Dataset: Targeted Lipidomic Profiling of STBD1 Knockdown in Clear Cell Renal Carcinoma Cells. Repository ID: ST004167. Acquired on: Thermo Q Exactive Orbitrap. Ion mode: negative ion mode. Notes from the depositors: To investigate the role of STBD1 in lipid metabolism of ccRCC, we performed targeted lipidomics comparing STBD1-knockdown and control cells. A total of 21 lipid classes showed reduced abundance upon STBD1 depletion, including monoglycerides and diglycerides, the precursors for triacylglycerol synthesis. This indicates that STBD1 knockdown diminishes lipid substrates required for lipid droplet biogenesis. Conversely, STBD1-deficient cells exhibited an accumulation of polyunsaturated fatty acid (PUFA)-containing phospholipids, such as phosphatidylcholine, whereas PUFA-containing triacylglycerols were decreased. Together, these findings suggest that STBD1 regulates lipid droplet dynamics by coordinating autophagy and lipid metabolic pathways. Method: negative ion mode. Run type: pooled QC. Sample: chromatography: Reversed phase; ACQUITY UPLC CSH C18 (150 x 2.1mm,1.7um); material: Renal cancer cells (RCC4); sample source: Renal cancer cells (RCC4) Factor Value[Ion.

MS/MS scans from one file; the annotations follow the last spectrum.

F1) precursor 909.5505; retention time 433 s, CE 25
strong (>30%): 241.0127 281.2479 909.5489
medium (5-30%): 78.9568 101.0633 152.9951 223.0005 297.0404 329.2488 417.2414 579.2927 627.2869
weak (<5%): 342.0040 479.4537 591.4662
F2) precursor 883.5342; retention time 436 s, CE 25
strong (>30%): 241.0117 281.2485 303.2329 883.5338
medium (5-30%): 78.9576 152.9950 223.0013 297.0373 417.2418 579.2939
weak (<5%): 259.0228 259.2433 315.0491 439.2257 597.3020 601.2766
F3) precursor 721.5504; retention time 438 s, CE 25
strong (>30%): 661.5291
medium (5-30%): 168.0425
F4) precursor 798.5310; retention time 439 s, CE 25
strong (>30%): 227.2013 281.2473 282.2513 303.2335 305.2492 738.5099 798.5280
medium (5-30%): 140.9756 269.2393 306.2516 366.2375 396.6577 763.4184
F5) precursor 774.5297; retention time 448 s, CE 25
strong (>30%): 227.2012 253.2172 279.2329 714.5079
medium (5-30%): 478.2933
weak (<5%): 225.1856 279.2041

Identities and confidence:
F1 (909.5505): [M-H]- of PI 18:1_22:5, C49H83O13P (rule-based lipid annotation).
Assigned peaks: m/z 152.9951 C3H6O5P-; m/z 223.0005 C6H8O7P-; m/z 241.0127 C6H10O8P-; m/z 281.2479 C18H33O2-; m/z 297.0404 C16H9O6-; m/z 329.2488 C22H33O2-; m/z 417.2414 C21H38O6P-; m/z 579.2927 C27H48O11P-; m/z 909.5489 C49H82O13P- precursor
F2 (883.5342): Lipid: PI 18:1_20:4 (C47H81O13P, [M-H]-).
Assigned peaks: m/z 152.9950 C3H6O5P-; m/z 223.0013 C6H8O7P-; m/z 241.0117 C6H10O8P-; m/z 259.0228 C6H12O9P-; m/z 259.2433 C19H31-; m/z 281.2485 C18H33O2-; m/z 297.0373 C9H14O9P-; m/z 303.2329 C20H31O2-; m/z 315.0491 C9H16O10P-; m/z 417.2418 C21H38O6P-; m/z 439.2257 C23H36O6P-; m/z 579.2939 C27H48O11P-; m/z 601.2766 C29H46O11P-; m/z 883.5338 C47H80O13P- precursor
F3 (721.5504): Lipid: SM 32:0;O2 (C37H77N2O6P, [M+HCOO]-).
Assigned peaks: m/z 168.0425 C4H11NO4P-; m/z 661.5291 C36H74N2O6P- (loss of C2H4O2)
F4 (798.5310): [M+HCOO]- of PC 14:0_20:4, C42H76NO8P (rule-based lipid annotation).
Assigned peaks: m/z 227.2013 C14H27O2-; m/z 303.2335 C20H31O2-; m/z 305.2492 C20H33O2-; m/z 738.5099 C41H73NO8P- (loss of C2H4O2); m/z 798.5280 C43H77NO10P- precursor
F5 (774.5297): [M+HCOO]- of PC 32:2, C40H76NO8P (rule-based lipid annotation). Only the total of carbons and double bonds is known.
Assigned peaks: m/z 225.1856 C14H25O2-; m/z 227.2012 C14H27O2-; m/z 253.2172 C16H29O2-; m/z 279.2329 C18H31O2-; m/z 478.2933 C23H45NO7P-; m/z 714.5079 C39H73NO8P- (loss of C2H4O2)
